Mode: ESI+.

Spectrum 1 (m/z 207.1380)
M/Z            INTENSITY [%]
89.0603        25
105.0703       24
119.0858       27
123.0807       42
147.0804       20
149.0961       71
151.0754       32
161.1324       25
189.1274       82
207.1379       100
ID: The ion is C13H19O2+. Observed at 5.2 min.
Assigned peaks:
  207.1379: C13H19O2+ (precursor)
  189.1274: C13H17O+
  161.1324: C12H17+
  151.0754: C9H11O2+
  149.0961: C10H13O+
  147.0804: C10H11O+
  119.0858: C9H11+
  105.0703: C8H9+

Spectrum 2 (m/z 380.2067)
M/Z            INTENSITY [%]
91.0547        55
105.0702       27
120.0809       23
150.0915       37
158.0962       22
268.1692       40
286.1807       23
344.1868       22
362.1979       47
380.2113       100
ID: Unassigned. Observed at 5.3 min.

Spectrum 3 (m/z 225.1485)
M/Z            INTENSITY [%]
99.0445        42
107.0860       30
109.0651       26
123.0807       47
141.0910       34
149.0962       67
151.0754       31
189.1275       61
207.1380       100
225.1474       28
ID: The ion is C13H21O3+. Observed at 5.3 min.
Assigned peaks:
  225.1474: C13H21O3+ (precursor)
  207.1380: C13H19O2+
  189.1275: C13H17O+
  151.0754: C9H11O2+
  149.0962: C10H13O+
  141.0910: C8H13O2+
  109.0651: C7H9O+
  107.0860: C8H11+
  99.0445: C5H7O2+

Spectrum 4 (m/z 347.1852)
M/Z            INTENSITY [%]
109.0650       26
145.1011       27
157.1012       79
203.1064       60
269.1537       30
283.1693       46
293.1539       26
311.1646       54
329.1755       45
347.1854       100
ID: The ion is C20H27O5+. Observed at 5.3 min.
Assigned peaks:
  347.1854: C20H27O5+ (precursor)
  329.1755: C20H25O4+
  311.1646: C20H23O3+
  293.1539: C20H21O2+
  283.1693: C19H23O2+
  269.1537: C18H21O2+
  203.1064: C13H15O2+
  157.1012: C12H13+
  109.0650: C7H9O+

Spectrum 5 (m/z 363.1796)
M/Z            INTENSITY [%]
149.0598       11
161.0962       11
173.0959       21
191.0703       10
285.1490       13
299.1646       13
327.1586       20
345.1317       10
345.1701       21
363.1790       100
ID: The ion is C20H27O6+. Observed at 5.3 min.
Assigned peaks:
  363.1790: C20H27O6+ (precursor)
  345.1701: C20H25O5+
  327.1586: C20H23O4+
  299.1646: C19H23O3+
  285.1490: C18H21O3+
  191.0703: C11H11O3+
  173.0959: C12H13O+
  161.0962: C11H13O+
  149.0598: C9H9O2+

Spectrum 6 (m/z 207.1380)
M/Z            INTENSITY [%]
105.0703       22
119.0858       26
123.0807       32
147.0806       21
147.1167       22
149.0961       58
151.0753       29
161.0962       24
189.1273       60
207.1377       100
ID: The ion is C13H19O2+. Observed at 5.3 min.
Assigned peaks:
  207.1377: C13H19O2+ (precursor)
  189.1273: C13H17O+
  161.0962: C11H13O+
  151.0753: C9H11O2+
  149.0961: C10H13O+
  147.1167: C11H15+
  147.0806: C10H11O+
  119.0858: C9H11+
  105.0703: C8H9+

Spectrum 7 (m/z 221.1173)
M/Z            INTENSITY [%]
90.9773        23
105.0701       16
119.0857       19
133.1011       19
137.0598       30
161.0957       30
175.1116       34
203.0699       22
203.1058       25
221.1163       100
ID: The ion is C13H17O3+. Observed at 5.3 min.
Assigned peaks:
  221.1163: C13H17O3+ (precursor)
  175.1116: C12H15O+
  161.0957: C11H13O+
  137.0598: C8H9O2+
  119.0857: C9H11+
  105.0701: C8H9+

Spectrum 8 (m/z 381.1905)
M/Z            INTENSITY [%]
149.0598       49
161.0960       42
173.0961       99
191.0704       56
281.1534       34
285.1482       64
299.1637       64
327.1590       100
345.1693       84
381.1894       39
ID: C20H29O7+; most likely C20H28O7 as [M+H]+. No structure assigned. Observed at 5.4 min.
Assigned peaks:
  381.1894: C20H29O7+ (precursor)
  345.1693: C20H25O5+
  327.1590: C20H23O4+
  299.1637: C19H23O3+
  285.1482: C18H21O3+
  281.1534: C19H21O2+
  191.0704: C11H11O3+
  173.0961: C12H13O+
  161.0960: C11H13O+
  149.0598: C9H9O2+

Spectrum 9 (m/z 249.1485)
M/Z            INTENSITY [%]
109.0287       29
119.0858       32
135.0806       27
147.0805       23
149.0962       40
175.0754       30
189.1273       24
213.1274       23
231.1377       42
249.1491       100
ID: C15H21O3+; most likely C15H20O3 as [M+H]+. No structure assigned. Observed at 5.4 min.
Assigned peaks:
  249.1491: C15H21O3+ (precursor)
  231.1377: C15H19O2+
  213.1274: C15H17O+
  189.1273: C13H17O+
  175.0754: C11H11O2+
  149.0962: C10H13O+
  147.0805: C10H11O+
  119.0858: C9H11+
  109.0287: C6H5O2+

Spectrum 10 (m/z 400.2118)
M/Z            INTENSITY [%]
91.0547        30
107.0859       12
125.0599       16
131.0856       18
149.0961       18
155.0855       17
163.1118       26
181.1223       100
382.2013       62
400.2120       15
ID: Tentative composition C23H30NO5+. Observed at 5.4 min.
Assigned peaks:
  400.2120: C23H30NO5+ (precursor)
  382.2013: C23H28NO4+
  181.1223: C11H17O2+
  163.1118: C11H15O+
  155.0855: C12H11+
  149.0961: C10H13O+
  125.0599: C7H9O2+
  107.0859: C8H11+
  91.0547: C7H7+

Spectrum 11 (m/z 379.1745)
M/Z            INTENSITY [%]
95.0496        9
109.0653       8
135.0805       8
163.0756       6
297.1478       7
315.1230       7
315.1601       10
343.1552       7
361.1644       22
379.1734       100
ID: Not annotated. Observed at 5.4 min.

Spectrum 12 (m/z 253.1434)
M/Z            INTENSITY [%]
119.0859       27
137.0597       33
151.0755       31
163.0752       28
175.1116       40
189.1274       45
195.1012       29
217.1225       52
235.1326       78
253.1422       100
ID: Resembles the [M+H-H2O]+ spectrum of artemisinin (CC1CCC2C(C)C(=O)OC3OC4(C)CCC1C32OO4, m/z 265.1434); the precursor differs by -C. 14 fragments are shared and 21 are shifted. Ion formula C14H21O4+. The scaffold is a hypothesis. Observed at 5.4 min.
Assigned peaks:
  253.1422: C14H21O4+ (precursor)
  235.1326: C14H19O3+
  217.1225: C14H17O2+
  195.1012: C11H15O3+
  189.1274: C13H17O+
  175.1116: C12H15O+
  151.0755: C9H11O2+
  119.0859: C9H11+

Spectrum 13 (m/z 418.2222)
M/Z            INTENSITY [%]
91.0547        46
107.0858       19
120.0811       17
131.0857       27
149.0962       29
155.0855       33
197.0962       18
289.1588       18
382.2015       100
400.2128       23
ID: The ion is C23H32NO6+. Observed at 5.4 min.
Assigned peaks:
  400.2128: C23H30NO5+
  382.2015: C23H28NO4+
  289.1588: C21H21O+
  197.0962: C14H13O+
  155.0855: C12H11+
  149.0962: C10H13O+
  120.0811: C8H10N+
  107.0858: C8H11+
  91.0547: C7H7+

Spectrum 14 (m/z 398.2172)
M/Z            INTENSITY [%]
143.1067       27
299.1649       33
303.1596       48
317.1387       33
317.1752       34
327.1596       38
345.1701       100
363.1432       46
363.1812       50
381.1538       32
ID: C20H32NO7+; most likely C20H28O7 as [M+NH4]+. No structure assigned. Observed at 5.4 min.
Assigned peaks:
  363.1812: C20H27O6+
  345.1701: C20H25O5+
  327.1596: C20H23O4+
  317.1752: C19H25O4+
  317.1387: C18H21O5+
  303.1596: C18H23O4+
  299.1649: C19H23O3+
  143.1067: C8H15O2+

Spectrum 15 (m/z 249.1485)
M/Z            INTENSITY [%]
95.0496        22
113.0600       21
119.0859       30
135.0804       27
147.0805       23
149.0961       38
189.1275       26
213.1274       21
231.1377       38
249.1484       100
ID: The ion is C15H21O3+. Observed at 5.5 min.
Assigned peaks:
  249.1484: C15H21O3+ (precursor)
  231.1377: C15H19O2+
  213.1274: C15H17O+
  189.1275: C13H17O+
  149.0961: C10H13O+
  147.0805: C10H11O+
  119.0859: C9H11+
  113.0600: C6H9O2+
  95.0496: C6H7O+

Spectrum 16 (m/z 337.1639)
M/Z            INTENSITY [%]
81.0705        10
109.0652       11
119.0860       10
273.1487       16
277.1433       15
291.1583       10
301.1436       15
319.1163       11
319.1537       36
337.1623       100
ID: Unknown. Observed at 5.5 min.

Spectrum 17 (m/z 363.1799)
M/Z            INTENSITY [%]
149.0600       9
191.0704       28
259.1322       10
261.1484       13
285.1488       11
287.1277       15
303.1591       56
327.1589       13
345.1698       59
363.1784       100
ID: Unassigned. Observed at 5.5 min.

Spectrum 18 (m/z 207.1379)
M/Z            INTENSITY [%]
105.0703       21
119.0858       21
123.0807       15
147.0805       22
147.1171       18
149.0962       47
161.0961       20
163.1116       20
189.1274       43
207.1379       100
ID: C13H19O2+; most likely C13H18O2 as [M+H]+. No structure assigned. Observed at 5.5 min.
Chance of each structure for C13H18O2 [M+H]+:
  7% 4-Oxo-b-ionone, CC(=O)C=CC1=C(C)C(=O)CCC1(C)C
  6% CC1=CCC2(O1)C(C)=CC(=O)CC2(C)C
  5% 3,5,5-trimethyl-4-[(E)-3-oxobut-1-enyl]cyclohex-3-en-1-one, CC(=O)C=CC1=C(C)CC(=O)CC1(C)C
  82% other
Assigned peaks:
  207.1379: C13H19O2+ (precursor)
  189.1274: C13H17O+
  163.1116: C11H15O+
  161.0961: C11H13O+
  149.0962: C10H13O+
  147.1171: C11H15+
  147.0805: C10H11O+
  119.0858: C9H11+
  105.0703: C8H9+

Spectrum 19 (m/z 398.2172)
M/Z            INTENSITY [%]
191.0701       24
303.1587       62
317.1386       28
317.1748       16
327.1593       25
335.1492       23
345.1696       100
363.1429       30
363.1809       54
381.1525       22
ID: C20H32NO7+; most likely C20H28O7 as [M+NH4]+. No structure assigned. Observed at 5.5 min.
Assigned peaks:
  363.1809: C20H27O6+
  345.1696: C20H25O5+
  335.1492: C18H23O6+
  327.1593: C20H23O4+
  317.1748: C19H25O4+
  317.1386: C18H21O5+
  303.1587: C18H23O4+
  191.0701: C11H11O3+

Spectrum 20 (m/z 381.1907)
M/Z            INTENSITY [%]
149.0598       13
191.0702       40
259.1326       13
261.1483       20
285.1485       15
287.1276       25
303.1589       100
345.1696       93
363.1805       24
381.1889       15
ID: C20H29O7+; most likely C20H28O7 as [M+H]+. No structure assigned. Observed at 5.6 min.
Assigned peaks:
  381.1889: C20H29O7+ (precursor)
  363.1805: C20H27O6+
  345.1696: C20H25O5+
  303.1589: C18H23O4+
  287.1276: C17H19O4+
  285.1485: C18H21O3+
  261.1483: C16H21O3+
  259.1326: C16H19O3+
  191.0702: C11H11O3+
  149.0598: C9H9O2+

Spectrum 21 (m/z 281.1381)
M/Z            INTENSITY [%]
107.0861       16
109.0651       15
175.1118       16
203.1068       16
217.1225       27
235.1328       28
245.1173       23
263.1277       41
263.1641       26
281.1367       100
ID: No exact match. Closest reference: artemisinin, CC1CCC2C(C)C(=O)OC3OC4(C)CCC1C32OO4 ([M+H-H2O]+ 265.1434), shifted by +15.9949 (+O). 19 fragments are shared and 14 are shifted. That gives C15H21O5+. Treat the relationship as a lead only. Observed at 5.6 min.
Assigned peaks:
  281.1367: C15H21O5+ (precursor)
  263.1277: C15H19O4+
  245.1173: C15H17O3+
  235.1328: C14H19O3+
  217.1225: C14H17O2+
  203.1068: C13H15O2+
  175.1118: C12H15O+
  109.0651: C7H9O+
  107.0861: C8H11+

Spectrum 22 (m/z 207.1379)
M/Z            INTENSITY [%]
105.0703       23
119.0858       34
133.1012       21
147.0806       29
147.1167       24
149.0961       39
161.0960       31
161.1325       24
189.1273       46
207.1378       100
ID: The ion is C13H19O2+. Observed at 5.6 min.
Assigned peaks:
  207.1378: C13H19O2+ (precursor)
  189.1273: C13H17O+
  161.1325: C12H17+
  161.0960: C11H13O+
  149.0961: C10H13O+
  147.1167: C11H15+
  147.0806: C10H11O+
  119.0858: C9H11+
  105.0703: C8H9+

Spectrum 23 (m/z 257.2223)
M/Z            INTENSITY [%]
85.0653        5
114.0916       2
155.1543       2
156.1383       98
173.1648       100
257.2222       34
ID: C14H29N2O2+; most likely C14H28N2O2 as [M+H]+. No structure assigned. Observed at 5.7 min.
Chance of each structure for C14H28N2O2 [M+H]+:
  10% 3-methyl-N-[4-(3-methylbutanoylamino)butyl]butanamide, CC(C)CC(=O)NCCCCNC(=O)CC(C)C
  90% other
Assigned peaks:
  257.2222: C14H29N2O2+ (precursor)
  173.1648: C9H21N2O+
  156.1383: C9H18NO+
  85.0653: C5H9O+

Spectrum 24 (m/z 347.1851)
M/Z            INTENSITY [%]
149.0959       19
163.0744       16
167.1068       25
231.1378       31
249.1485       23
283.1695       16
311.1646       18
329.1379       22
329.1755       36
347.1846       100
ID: The ion is C20H27O5+. Observed at 5.7 min.
Assigned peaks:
  347.1846: C20H27O5+ (precursor)
  329.1755: C20H25O4+
  311.1646: C20H23O3+
  283.1695: C19H23O2+
  249.1485: C15H21O3+
  231.1378: C15H19O2+
  167.1068: C10H15O2+
  149.0959: C10H13O+

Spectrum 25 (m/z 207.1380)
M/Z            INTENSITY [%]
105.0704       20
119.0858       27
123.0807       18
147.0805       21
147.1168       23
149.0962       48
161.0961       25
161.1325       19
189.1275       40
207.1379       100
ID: The ion is C13H19O2+. Observed at 5.7 min.
Assigned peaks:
  207.1379: C13H19O2+ (precursor)
  189.1275: C13H17O+
  161.1325: C12H17+
  161.0961: C11H13O+
  149.0962: C10H13O+
  147.1168: C11H15+
  147.0805: C10H11O+
  119.0858: C9H11+
  105.0704: C8H9+

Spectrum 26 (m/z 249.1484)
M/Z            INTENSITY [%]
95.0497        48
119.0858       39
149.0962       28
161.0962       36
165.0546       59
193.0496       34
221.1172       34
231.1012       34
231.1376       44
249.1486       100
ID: The ion is C15H21O3+. Observed at 5.7 min.
Assigned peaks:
  249.1486: C15H21O3+ (precursor)
  231.1376: C15H19O2+
  221.1172: C13H17O3+
  165.0546: C9H9O3+
  161.0962: C11H13O+
  149.0962: C10H13O+
  119.0858: C9H11+
  95.0497: C6H7O+

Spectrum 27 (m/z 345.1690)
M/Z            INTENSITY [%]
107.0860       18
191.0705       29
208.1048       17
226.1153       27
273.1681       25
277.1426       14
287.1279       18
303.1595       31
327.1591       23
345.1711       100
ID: The ion is C20H25O5+. Observed at 5.7 min.
Assigned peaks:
  345.1711: C20H25O5+ (precursor)
  327.1591: C20H23O4+
  303.1595: C18H23O4+
  287.1279: C17H19O4+
  191.0705: C11H11O3+
  107.0860: C8H11+

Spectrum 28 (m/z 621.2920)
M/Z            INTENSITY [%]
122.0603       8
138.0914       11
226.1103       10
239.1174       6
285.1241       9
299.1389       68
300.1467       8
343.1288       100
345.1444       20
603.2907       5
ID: C33H41N4O8+; most likely C33H40N4O8 as [M+H]+. No structure assigned. Class: Tetrapyrroles and derivatives. Observed at 5.8 min.
Chance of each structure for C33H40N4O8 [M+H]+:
  16% C=CC1=C(C)C(=O)NC1(O)Cc1[nH]c(Cc2[nH]c3c(c2C)C(=O)CC3=C2NC(C(=O)O)C(C)C2CCC(=O)O)c(CC)c1CO
  4% C=CC1=C(C)C(=O)NC1(O)Cc1[nH]c(Cc2[nH]c3c(c2C)C(=O)CC3=C2NC(CC(=O)O)C(C)C2CC(=O)O)c(CC)c1CO
  80% other
Assigned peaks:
  345.1444: C18H21N2O5+
  343.1288: C18H19N2O5+
  299.1389: C17H19N2O3+
  285.1241: C16H17N2O3+
  226.1103: C14H14N2O+•
  138.0914: C8H12NO+
  122.0603: C7H8NO+

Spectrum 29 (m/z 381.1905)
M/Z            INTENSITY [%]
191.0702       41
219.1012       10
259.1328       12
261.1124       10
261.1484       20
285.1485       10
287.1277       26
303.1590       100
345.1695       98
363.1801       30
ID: C20H29O7+; most likely C20H28O7 as [M+H]+. No structure assigned. Observed at 5.8 min.
Assigned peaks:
  363.1801: C20H27O6+
  345.1695: C20H25O5+
  303.1590: C18H23O4+
  287.1277: C17H19O4+
  285.1485: C18H21O3+
  261.1484: C16H21O3+
  261.1124: C15H17O4+
  259.1328: C16H19O3+
  219.1012: C13H15O3+
  191.0702: C11H11O3+

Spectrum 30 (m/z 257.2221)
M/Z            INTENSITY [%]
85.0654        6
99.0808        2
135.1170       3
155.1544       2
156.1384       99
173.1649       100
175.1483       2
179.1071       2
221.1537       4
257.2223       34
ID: C14H29N2O2+; most likely C14H28N2O2 as [M+H]+. No structure assigned. Observed at 5.8 min.
Chance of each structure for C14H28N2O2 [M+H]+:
  10% 3-methyl-N-[4-(3-methylbutanoylamino)butyl]butanamide, CC(C)CC(=O)NCCCCNC(=O)CC(C)C
  90% other
Assigned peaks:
  257.2223: C14H29N2O2+ (precursor)
  173.1649: C9H21N2O+
  156.1384: C9H18NO+
  85.0654: C5H9O+

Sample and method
Source given for the study: environmental samples
Instrument: Q Exactive
Method: IODA acquisition, positive mode
Material: seawater dissolved organic matter
Title: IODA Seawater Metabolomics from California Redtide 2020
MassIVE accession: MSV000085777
